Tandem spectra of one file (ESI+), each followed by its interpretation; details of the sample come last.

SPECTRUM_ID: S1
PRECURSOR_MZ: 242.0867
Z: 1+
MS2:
picco 143.0340: 100 = C6H7O4+ loss of CH9NO4,
picco 115.0394: 27 = C5H7O3+ loss of C2H9NO5,
picco 207.0496: 16 = C7H11O7+ loss of H2O + NH3,
picco 161.0445: 14 = C6H9O5+ loss of CH7NO3,
picco 111.0082: 12 = C5H3O3+ loss of C2H13NO5,
picco 99.0445: 12 = C5H7O2+ loss of C2H9NO6,
picco 87.0446: 10 = C4H7O2+ loss of C3H9NO6,
picco 179.0550: 9 = C6H11O6+ loss of CH5NO2,
picco 133.0496: 9 = C5H9O4+ loss of C2H7NO4,
picco 182.9024: 8,
picco 125.0237: 5 = C6H5O3+ loss of CH11NO5,
picco 219.2684: 5,
picco 159.9696: 4
$$$$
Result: C7H16NO8+; most likely C7H12O8 as [M+NH4]+. No structure assigned. tR 3.7 min.
Candidates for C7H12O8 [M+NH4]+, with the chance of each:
- 2,3,5-trihydroxy-4-methoxyhexanedioic acid, COC(C(O)C(=O)O)C(O)C(O)C(=O)O, p=5%
- O=COCC(O)C(O)C(O)C(O)C(=O)O (in silico), p=5%
- 2,3,4-trihydroxy-5-methoxyhexanedioic acid, COC(C(=O)O)C(O)C(O)C(O)C(=O)O (in silico), p=3%
- none of these, p=87%

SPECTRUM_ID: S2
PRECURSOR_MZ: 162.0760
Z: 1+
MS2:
picco 102.0554: 100 = C4H8NO2+ loss of C2H4O2,
picco 56.0502: 33 = C3H6N+ loss of C3H6O4,
picco 120.0658: 27 = C4H10NO3+ loss of C2H2O,
picco 84.9603: 25,
picco 74.0607: 17 = C3H8NO+ loss of C3H4O3,
picco 144.0656: 12 = C6H10NO3+ loss of H2O,
picco 98.0605: 8 = C5H8NO+ loss of CH2O2 + H2O,
picco 116.0710: 7 = C5H10NO2+ loss of CH2O2,
picco 84.0450: 7 = C4H6NO+ loss of C2H6O3,
picco 162.0761: 6 = C6H12NO4+ (precursor),
picco 117.9799: 5
$$$$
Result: C6H12NO4+; most likely C6H11NO4 as [M+H]+. No structure assigned. tR 3.5 min.
Candidates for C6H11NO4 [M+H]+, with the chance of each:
- N-acetyl-threonine, CC(=O)NC(C(=O)O)C(C)O, p=15%
- O-acetyl-threonine, CC(=O)OC(C)C(N)C(=O)O, p=5%
- none of these, p=80%

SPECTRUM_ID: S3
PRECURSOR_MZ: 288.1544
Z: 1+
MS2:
picco 70.0658: 100 = C4H8N+,
picco 175.1190: 73,
picco 217.1183: 63 = C9H17N2O4+ loss of C3H5NO,
picco 187.1078: 45 = C8H15N2O3+ loss of C4H7NO2,
picco 141.1021: 43 = C7H13N2O+ loss of C5H9NO4,
picco 288.1558: 37 = C12H22N3O5+ (precursor),
picco 86.0970: 35 = C5H12N+,
picco 169.0970: 32 = C8H13N2O2+ loss of C4H9NO3,
picco 271.1762: 19,
picco 158.0924: 18 = C6H12N3O2+ loss of C6H10O3,
picco 171.1129: 16 = C8H15N2O2+ loss of C4H7NO3,
picco 199.1077: 16 = C9H15N2O3+ loss of C3H7NO2,
picco 156.1132: 14 = C7H14N3O+ loss of C5H8O4,
picco 60.0563: 11,
picco 74.0606: 10 = C3H8NO+,
picco 116.0708: 10 = C5H10NO2+ loss of C7H12N2O3,
picco 270.1447: 10 = C12H20N3O4+ loss of H2O,
picco 72.0813: 8 = C4H10N+,
picco 201.0872: 6 = C8H13N2O4+ loss of C4H9NO,
picco 163.0534: 5,
picco 118.0866: 5 = C5H12NO2+ loss of C7H10N2O3,
picco 115.0867: 5 = C5H11N2O+ loss of C7H11NO4
$$$$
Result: C12H22N3O5+; most likely C12H21N3O5 as [M+H]+. No structure assigned. tR 3.4 min.
Candidates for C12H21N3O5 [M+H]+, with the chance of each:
- Ala-Pro-Thr, CC(N)C(=O)N1CCCC1C(=O)NC(C(=O)O)C(C)O, p=35%
- none of these, p=65%

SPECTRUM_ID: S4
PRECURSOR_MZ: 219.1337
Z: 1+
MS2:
picco 86.0970: 100 = C5H12N+ loss of C4H7NO4,
picco 74.0607: 26 = C3H8NO+ loss of C6H11NO3,
picco 219.1341: 14 = C9H19N2O4+ (precursor),
picco 118.0866: 10 = C5H12NO2+ loss of C4H7NO2,
picco 173.1287: 7 = C8H17N2O2+ loss of CH2O2,
picco 72.0814: 7 = C4H10N+ loss of C5H9NO4
$$$$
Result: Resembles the [M+H]+ spectrum of gamma-Glutamyl-2-aminobutyric acid (CCC(NC(=O)CCC(N)C(=O)O)C(=O)O, m/z 233.1132); the precursor differs by +H2 -O. Likely C9H18N2O4, observed as [M+H]+. Reads as a carbonyl reduced to CH2. The link is tentative. tR 3.4 min.

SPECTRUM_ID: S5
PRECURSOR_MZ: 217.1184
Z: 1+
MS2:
picco 158.0813: 100 = C7H12NO3+ loss of C2H5NO,
picco 116.0709: 56 = C5H10NO2+ loss of C4H7NO2,
picco 200.1030: 48,
picco 157.0973: 34 = C7H13N2O2+ loss of C2H4O2,
picco 175.1190: 31,
picco 70.0658: 31 = C4H8N+ loss of C5H9NO4,
picco 115.0869: 23 = C5H11N2O+ loss of C4H6O3,
picco 158.0921: 17,
picco 113.0713: 15 = C5H9N2O+ loss of C4H8O3,
picco 112.0872: 11,
picco 74.0607: 10 = C3H8NO+ loss of C6H9NO3,
picco 114.0917: 8 = C6H12NO+ loss of C3H5NO3,
picco 199.1189: 6,
picco 112.0762: 6 = C6H10NO+ loss of C3H7NO3,
picco 60.0563: 5,
picco 175.1080: 4 = C7H15N2O3+ loss of C2H2O
$$$$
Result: C9H17N2O4+; most likely C9H16N2O4 as [M+H]+. No structure assigned. tR 3.4 min.
Candidates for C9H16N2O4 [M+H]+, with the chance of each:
- 2,5-Bis(acetylamino)pentanoic acid, CC(=O)NCCCC(NC(C)=O)C(=O)O, p=12%
- 5-amino-2-(diacetylamino)pentanoic acid, CC(=O)N(C(C)=O)C(CCCN)C(=O)O, p=4%
- none of these, p=84%

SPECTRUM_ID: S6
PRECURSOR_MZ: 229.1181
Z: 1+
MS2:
picco 183.1130: 100 = C9H15N2O2+ loss of CH2O2,
picco 72.0814: 60 = C4H10N+ loss of C6H7NO4,
picco 118.0866: 52 = C5H12NO2+ loss of C5H5NO2,
picco 84.0450: 50 = C4H6NO+ loss of C6H11NO3,
picco 229.1186: 21 = C10H17N2O4+ (precursor),
picco 138.0915: 8 = C8H12NO+ loss of C2H5NO3,
picco 155.1181: 7 = C8H15N2O+ loss of C2H2O3,
picco 70.0659: 6 = C4H8N+ loss of C6H9NO4,
picco 211.1081: 4 = C10H15N2O3+ loss of H2O
$$$$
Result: Composition C10H17N2O4+; not identified further. tR 3.5 min.

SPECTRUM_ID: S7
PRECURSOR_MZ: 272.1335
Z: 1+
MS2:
picco 93.0552: 100 = C3H9O3+ loss of C6H13NO5,
picco 70.0658: 71,
picco 163.0602: 69 = C6H11O5+ loss of C3H11NO3,
picco 85.0290: 66 = C4H5O2+ loss of C5H17NO6,
picco 91.0396: 54 = C3H7O3+ loss of C6H15NO5,
picco 145.0498: 49 = C6H9O4+ loss of C3H13NO4,
picco 169.1339: 38,
picco 175.1190: 35,
picco 75.0448: 29 = C3H7O2+ loss of C6H15NO6,
picco 127.0392: 27 = C6H7O3+ loss of C3H15NO5,
picco 97.0289: 22 = C5H5O2+ loss of C4H17NO6,
picco 197.1286: 19,
picco 73.0290: 18 = C3H5O2+ loss of C6H17NO6,
picco 61.0291: 18 = C2H5O2+,
picco 174.0958: 17,
picco 191.0393: 14,
picco 57.0342: 14 = C3H5O+,
picco 173.0924: 13,
picco 86.0970: 12,
picco 72.0816: 11,
picco 99.0559: 10,
picco 116.0709: 8
$$$$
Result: Composition C9H22NO8+; not identified further. tR 3.5 min.

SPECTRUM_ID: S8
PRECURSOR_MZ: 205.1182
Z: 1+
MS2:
picco 128.0708: 100 = C6H10NO2+ loss of C2H7NO2,
picco 187.1078: 78 = C8H15N2O3+ loss of H2O,
picco 146.0299: 63,
picco 82.0657: 28 = C5H8N+ loss of C3H9NO4,
picco 176.9720: 23,
picco 85.0766: 19 = C4H9N2+ loss of C4H8O4,
picco 128.0194: 19,
picco 128.9509: 17,
picco 100.0762: 12 = C5H10NO+ loss of C3H7NO3,
picco 187.0564: 11,
picco 135.9700: 10,
picco 146.9611: 10,
picco 164.0405: 10,
picco 205.1183: 8 = C8H17N2O4+ (precursor),
picco 194.9824: 7,
picco 159.0612: 6,
picco 130.0501: 5 = C5H8NO3+ loss of C3H9NO,
picco 60.0451: 4 = C2H6NO+ loss of C6H11NO3
$$$$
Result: C8H17N2O4+; most likely C8H16N2O4 as [M+H]+. No structure assigned. tR 3.5 min.

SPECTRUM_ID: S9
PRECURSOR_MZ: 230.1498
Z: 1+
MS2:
picco 230.1500: 100 = C10H20N3O3+ (precursor),
picco 172.0968: 48 = C8H14NO3+ loss of C2H6N2,
picco 130.0865: 22 = C6H12NO2+ loss of C4H8N2O,
picco 126.0916: 20 = C7H12NO+ loss of C3H8N2O2,
picco 84.0814: 20 = C5H10N+ loss of C5H10N2O3,
picco 113.1077: 18 = C6H13N2+ loss of C4H7NO3,
picco 118.0866: 12 = C5H12NO2+ loss of C5H8N2O,
picco 125.1075: 6 = C7H13N2+ loss of C3H7NO3,
picco 86.0970: 5 = C5H12N+ loss of C5H8N2O3,
picco 129.1024: 5 = C6H13N2O+ loss of C4H7NO2,
picco 188.1396: 5 = C8H18N3O2+ loss of C2H2O,
picco 213.1232: 4 = C10H17N2O3+ loss of NH3,
picco 147.0312: 4,
picco 196.0601: 4,
picco 85.0654: 4 = C5H9O+ loss of C5H11N3O2,
picco 184.1169: 4,
picco 189.1236: 4 = C8H17N2O3+ loss of C2H3N,
picco 72.0814: 4 = C4H10N+ loss of C6H10N2O3,
picco 154.0863: 4 = C8H12NO2+ loss of C2H8N2O,
picco 60.0451: 3 = C2H6NO+ loss of C8H14N2O2,
picco 143.1181: 3 = C7H15N2O+ loss of C3H5NO2,
picco 175.1187: 2
$$$$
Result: C10H20N3O3+; most likely C10H19N3O3 as [M+H]+. No structure assigned. tR 3.5 min.
Candidates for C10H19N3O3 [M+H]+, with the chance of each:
- CC(=N)NCCCCC(NC(C)=O)C(=O)O (in silico), p=18%
- none of these, p=82%

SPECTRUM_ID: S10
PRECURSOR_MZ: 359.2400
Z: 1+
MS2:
picco 359.2400: 100 = C15H31N6O4+ (precursor),
picco 175.1190: 44 = C6H15N4O2+ loss of C9H16N2O2,
picco 157.1337: 19 = C8H17N2O+,
picco 86.0970: 11 = C5H12N+,
picco 158.0926: 8 = C6H12N3O2+,
picco 70.0658: 7 = C4H8N+,
picco 185.1286: 6 = C9H17N2O2+ loss of C6H14N4O2,
picco 324.2020: 6,
picco 271.1769: 6 = C12H23N4O3+ loss of C3H8N2O,
picco 156.1134: 4 = C7H14N3O+,
picco 342.2132: 4,
picco 116.0708: 4 = C5H10NO2+,
picco 60.0563: 3,
picco 115.0869: 3 = C5H11N2O+,
picco 112.0872: 3 = C5H10N3+,
picco 245.1136: 3,
picco 216.9277: 2,
picco 73.0474: 2
$$$$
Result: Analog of IIR (CCC(C)C(N)C(=O)NC(C(=O)NC(CCCN=C(N)N)C(=O)O)C(C)CC); mass difference -42.0470, -C3H6. Ion C15H31N6O4+, neutral C15H30N6O4. The link is tentative. tR 3.4 min.

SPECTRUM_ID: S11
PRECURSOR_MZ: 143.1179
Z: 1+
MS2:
picco 143.1180: 100 = C7H15N2O+ (precursor),
picco 84.0814: 41 = C5H10N+ loss of C2H5NO,
picco 85.0654: 29 = C5H9O+ loss of C2H6N2,
picco 59.0611: 16 = C2H7N2+ loss of C5H8O,
picco 70.0658: 12 = C4H8N+ loss of C3H7NO,
picco 67.0549: 8 = C5H7+ loss of C2H8N2O,
picco 116.0710: 4,
picco 57.0706: 3 = C4H9+ loss of C3H6N2O
$$$$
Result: Composition C7H15N2O+; not identified further. tR 3.3 min.

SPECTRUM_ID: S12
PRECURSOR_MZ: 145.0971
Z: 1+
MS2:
picco 145.0972: 100 = C6H13N2O2+ (precursor),
picco 86.0606: 50 = C4H8NO+ loss of C2H5NO,
picco 87.0446: 39 = C4H7O2+ loss of C2H6N2,
picco 85.0290: 14 = C4H5O2+ loss of C2H8N2,
picco 122.0195: 14,
picco 59.0611: 12 = C2H7N2+ loss of C4H6O2,
picco 127.0868: 7 = C6H11N2O+ loss of H2O,
picco 104.0709: 6 = C4H10NO2+ loss of C2H3N,
picco 69.0341: 6 = C4H5O+ loss of C2H8N2O,
picco 97.0289: 4,
picco 99.0446: 2 = C5H7O2+ loss of CH6N2
$$$$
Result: Composition C6H13N2O2+; not identified further. tR 3.3 min.

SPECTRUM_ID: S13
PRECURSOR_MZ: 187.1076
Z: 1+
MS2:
picco 116.0709: 100 = C5H10NO2+ loss of C3H5NO,
picco 128.0708: 68 = C6H10NO2+ loss of C2H5NO,
picco 187.1079: 66 = C8H15N2O3+ (precursor),
picco 82.0658: 24 = C5H8N+ loss of C3H7NO3,
picco 70.0658: 17 = C4H8N+ loss of C4H7NO3,
picco 119.9754: 13,
picco 100.0761: 10 = C5H10NO+ loss of C3H5NO2,
picco 163.9403: 10,
picco 116.9518: 6,
picco 105.9351: 5,
picco 128.9509: 5,
picco 118.9678: 5,
picco 163.9653: 4,
picco 55.9351: 4
$$$$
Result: C8H15N2O3+; most likely C8H14N2O3 as [M+H]+. No structure assigned. Class: Carboxylic acids and derivatives. tR 3.5 min.
Candidates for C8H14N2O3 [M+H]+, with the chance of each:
- Alanyl-proline, CC(N)C(=O)N1CCCC1C(=O)O, p=14%
- 1-(3-amino-3-oxopropyl)pyrrolidine-2-carboxylic acid, NC(=O)CCN1CCCC1C(=O)O, p=12%
- 1-(acetamidomethyl)pyrrolidine-2-carboxylic acid, CC(=O)NCN1CCCC1C(=O)O, p=3%
- none of these, p=71%

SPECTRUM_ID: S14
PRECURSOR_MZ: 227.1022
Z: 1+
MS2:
picco 116.0709: 100 = C5H10NO2+ loss of C5H5NO2,
picco 227.1025: 50 = C10H15N2O4+ (precursor),
picco 84.0450: 44 = C4H6NO+ loss of C6H9NO3,
picco 70.0658: 30 = C4H8N+ loss of C6H7NO4,
picco 181.0971: 15 = C9H13N2O2+ loss of CH2O2,
picco 124.0508: 14,
picco 209.0921: 13 = C10H13N2O3+ loss of H2O,
picco 185.9866: 10,
picco 129.0661: 10 = C5H9N2O2+ loss of C5H6O2,
picco 199.0196: 9,
picco 112.0398: 5 = C5H6NO2+ loss of C5H9NO2,
picco 209.1532: 5,
picco 157.9931: 4
$$$$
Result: Composition C10H15N2O4+; not identified further. tR 3.7 min.

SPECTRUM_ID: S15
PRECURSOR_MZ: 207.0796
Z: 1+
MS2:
picco 143.0816: 100 = C6H11N2O2+ loss of CH4OS,
picco 207.0797: 52 = C7H15N2O3S+ (precursor),
picco 141.0658: 33 = C6H9N2O2+ loss of CH6OS,
picco 98.0605: 19 = C5H8NO+ loss of C2H7NO2S,
picco 131.0163: 18 = C5H7O2S+ loss of C2H8N2O,
picco 56.0502: 13 = C3H6N+ loss of C4H9NO3S,
picco 59.0611: 11 = C2H7N2+ loss of C5H8O3S,
picco 115.0505: 10 = C4H7N2O2+ loss of C3H8OS,
picco 189.0688: 8 = C7H13N2O2S+ loss of H2O,
picco 190.0535: 7 = C7H12NO3S+ loss of NH3,
picco 116.0583: 7,
picco 100.0398: 6 = C4H6NO2+ loss of C3H9NOS,
picco 172.0425: 6 = C7H10NO2S+ loss of H2O + NH3,
picco 95.0609: 6 = C5H7N2+ loss of C2H8O3S,
picco 164.9848: 5
$$$$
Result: C7H15N2O3S+; most likely C7H14N2O3S as [M+H]+. No structure assigned. tR 3.5 min.

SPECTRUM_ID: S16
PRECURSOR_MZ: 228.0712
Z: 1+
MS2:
picco 101.0238: 100 = C4H5O3+ loss of C2H9NO5,
picco 129.0184: 89 = C5H5O4+ loss of CH9NO4,
picco 110.0717: 83,
picco 156.0769: 64,
picco 147.0290: 59 = C5H7O5+ loss of CH7NO3,
picco 193.0345: 55 = C6H9O7+ loss of H2O + NH3,
picco 165.0395: 37 = C5H9O6+ loss of CH5NO2,
picco 73.0291: 34 = C3H5O2+ loss of C3H9NO6,
picco 119.0343: 31 = C4H7O4+ loss of C2H7NO4,
picco 129.0548: 20,
picco 87.0445: 15 = C4H7O2+ loss of C2H7NO6,
picco 139.0866: 15,
picco 111.0081: 14 = C5H3O3+ loss of CH11NO5,
picco 147.0651: 14,
picco 97.0289: 13 = C5H5O2+ loss of CH9NO6,
picco 117.0742: 10,
picco 116.0708: 10,
picco 193.0711: 10,
picco 175.0237: 8 = C6H7O6+ loss of 2 H2O + NH3,
picco 146.0302: 7,
picco 84.0450: 7,
picco 184.0717: 6
$$$$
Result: Composition C6H14NO8+; not identified further. tR 3.7 min.

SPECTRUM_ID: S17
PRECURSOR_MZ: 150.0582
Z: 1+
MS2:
picco 104.0532: 100 = C4H10NS+ loss of CH2O2,
picco 133.0319: 71 = C5H9O2S+ loss of NH3,
picco 56.0502: 61 = C3H6N+ loss of C2H6O2S,
picco 102.0553: 26 = C4H8NO2+ loss of CH4S,
picco 61.0113: 19 = C2H5S+ loss of C3H7NO2,
picco 131.9744: 18,
picco 150.0585: 18 = C5H12NO2S+ (precursor),
picco 74.0606: 6 = C3H8NO+ loss of C2H4OS,
picco 87.0268: 6 = C4H7S+ loss of CH5NO2
$$$$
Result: [M+H]+, C5H11NO2S, NC(CCSC)C(=O)O, Methionine [level 2]. tR 3.6 min.

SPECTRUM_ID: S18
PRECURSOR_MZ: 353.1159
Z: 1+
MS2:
picco 61.0403: 100,
picco 177.0619: 52 = C4H9N4O4+ loss of C4H8N4O4,
picco 134.0562: 48 = C3H8N3O3+,
picco 117.0298: 17 = C3H5N2O3+,
picco 74.0243: 5 = C2H4NO2+
$$$$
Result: Composition C8H17N8O8+; not identified further. tR 3.6 min.

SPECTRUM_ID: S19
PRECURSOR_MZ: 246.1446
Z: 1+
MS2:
picco 86.0970: 100 = C5H12N+ loss of C5H8N2O4,
picco 133.0610: 41 = C4H9N2O3+ loss of C6H11NO,
picco 228.1344: 32 = C10H18N3O3+ loss of H2O,
picco 229.1184: 21 = C10H17N2O4+ loss of NH3,
picco 184.0735: 19 = C9H12O4+•,
picco 183.1131: 18 = C9H15N2O2+ loss of CH5NO2,
picco 118.0865: 13 = C5H12NO2+ loss of C5H8N2O2,
picco 246.1436: 11 = C10H20N3O4+ (precursor),
picco 83.0609: 8 = C4H7N2+ loss of C6H13NO4,
picco 84.0449: 7 = C4H6NO+ loss of C6H14N2O3,
picco 72.0815: 7 = C4H10N+ loss of C6H10N2O4,
picco 171.0765: 7 = C7H11N2O3+ loss of C3H9NO,
picco 208.9954: 7,
picco 188.1031: 7 = C7H14N3O3+ loss of C3H6O,
picco 85.0290: 5 = C4H5O2+ loss of C6H15N3O2,
picco 182.1288: 5 = C9H16N3O+ loss of CH2O2 + H2O,
picco 169.0608: 5 = C7H9N2O3+ loss of C3H11NO,
picco 147.0766: 4 = C5H11N2O3+ loss of C5H9NO,
picco 175.1191: 4,
picco 164.9843: 4
$$$$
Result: C10H20N3O4+; most likely C10H19N3O4 as [M+H]+. No structure assigned. tR 3.4 min.

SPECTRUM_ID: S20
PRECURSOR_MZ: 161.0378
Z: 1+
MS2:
picco 161.0379: 100 = C5H9N2O2S+ (precursor),
picco 115.0327: 37 = C4H7N2S+ loss of CH2O2,
picco 120.0116: 34 = C3H6NO2S+ loss of C2H3N,
picco 133.0346: 10,
picco 119.0276: 6 = C3H7N2OS+ loss of C2H2O,
picco 74.0065: 4 = C2H4NS+ loss of C3H5NO2,
picco 151.0455: 3,
picco 99.0557: 3 = C4H7N2O+ loss of CH2OS,
picco 143.1178: 2,
picco 133.0649: 2,
picco 103.0243: 2
$$$$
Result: Composition C5H9N2O2S+; not identified further. tR 3.5 min.

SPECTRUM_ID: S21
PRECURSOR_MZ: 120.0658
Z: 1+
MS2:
picco 74.0607: 100 = C3H8NO+ loss of CH2O2,
picco 56.0502: 45 = C3H6N+ loss of CH2O2 + H2O,
picco 102.0554: 31 = C4H8NO2+ loss of H2O,
picco 120.0658: 9 = C4H10NO3+ (precursor),
picco 84.0450: 5 = C4H6NO+ loss of 2 H2O
$$$$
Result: Composition C4H10NO3+; not identified further. tR 3.3 min.

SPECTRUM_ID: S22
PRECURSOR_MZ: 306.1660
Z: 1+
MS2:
picco 118.0866: 100 = C5H12NO2+ loss of C7H12N2O4,
picco 159.1129: 65 = C7H15N2O2+ loss of C5H9NO4,
picco 187.1076: 20 = C8H15N2O3+ loss of C4H9NO3,
picco 72.0814: 10 = C4H10N+,
picco 306.1653: 8 = C12H24N3O6+ (precursor),
picco 202.1076: 7 = C9H16NO4+ loss of C3H8N2O2,
picco 218.8554: 5,
picco 173.9849: 5,
picco 288.1552: 4
$$$$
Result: Ion formula probably C12H24N3O6+. tR 3.5 min.
Candidates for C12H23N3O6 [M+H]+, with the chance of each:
- Thr-Ser-Val, CC(C)C(NC(=O)C(CO)NC(=O)C(N)C(C)O)C(=O)O, p=17%
- Ser-Thr-Val, CC(C)C(NC(=O)C(NC(=O)C(N)CO)C(C)O)C(=O)O, p=8%
- Ser-Val-Thr, CC(C)C(NC(=O)C(N)CO)C(=O)NC(C(=O)O)C(C)O, p=7%
- none of these, p=68%

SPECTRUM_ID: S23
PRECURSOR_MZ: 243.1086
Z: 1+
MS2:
picco 211.0825: 100 = C8H11N4O3+ loss of CH4O,
picco 99.0558: 36 = C4H7N2O+ loss of C5H8N2O3,
picco 70.0658: 29 = C4H8N+ loss of C5H7N3O4,
picco 214.1005: 20,
picco 175.1190: 19,
picco 59.0611: 16 = C2H7N2+ loss of C7H8N2O4,
picco 168.0768: 14 = C7H10N3O2+ loss of C2H5NO2,
picco 123.0794: 7,
picco 128.0708: 6 = C6H10NO2+ loss of C3H5N3O2,
picco 154.0739: 5,
picco 167.0927: 5 = C7H11N4O+ loss of C2H4O3,
picco 189.0139: 5,
picco 194.1032: 4,
picco 165.0771: 4 = C7H9N4O+ loss of C2H6O3,
picco 127.1233: 4 = C7H15N2+ loss of C2N2O4
$$$$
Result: Composition C9H15N4O4+; not identified further. tR 3.3 min.

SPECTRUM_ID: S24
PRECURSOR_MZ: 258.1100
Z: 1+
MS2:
picco 104.1074: 100 = C5H14NO+ loss of C3H7O5P,
picco 258.1098: 35 = C8H21NO6P+ (precursor),
picco 125.0000: 10 = C2H6O4P+ loss of C6H15NO2,
picco 184.0734: 10 = C5H15NO4P+ loss of C3H6O2,
picco 86.0970: 5 = C5H12N+ loss of C3H9O6P
$$$$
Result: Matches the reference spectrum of Glycero-3-phosphocholine. Formula C8H20NO6P, ion [M+H]+, structure C[N+](C)(C)CCOP(=O)([O-])OCC(O)CO. tR 3.3 min.

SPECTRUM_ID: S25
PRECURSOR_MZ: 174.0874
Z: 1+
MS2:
picco 70.0658: 100 = C4H8N+ loss of C2H4N2O3,
picco 174.0874: 63 = C6H12N3O3+ (precursor),
picco 114.0553: 33 = C5H8NO2+ loss of CH4N2O,
picco 71.0498: 23 = C4H7O+ loss of C2H5N3O2,
picco 87.0559: 14 = C3H7N2O+ loss of C3H5NO2,
picco 60.0563: 10,
picco 113.9639: 10,
picco 59.0611: 8 = C2H7N2+ loss of C4H5NO3,
picco 128.0195: 6,
picco 130.0977: 5 = C5H12N3O+ loss of CO2,
picco 157.0611: 4 = C6H9N2O3+ loss of NH3
$$$$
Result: C6H12N3O3+; most likely C6H11N3O3 as [M+H]+. No structure assigned. tR 3.5 min.
Candidates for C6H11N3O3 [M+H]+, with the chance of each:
- 2-oxoarginine, N=C(N)NCCCC(=O)C(=O)O, p=18%
- none of these, p=82%

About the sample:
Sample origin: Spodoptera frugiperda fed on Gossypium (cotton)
Instrument: Q Exactive
Preparation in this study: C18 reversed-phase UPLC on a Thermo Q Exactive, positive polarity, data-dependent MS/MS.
Material: larval midgut content
Method: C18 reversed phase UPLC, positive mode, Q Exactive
Title: Massive Cotton pos gutcontent faeces
Repository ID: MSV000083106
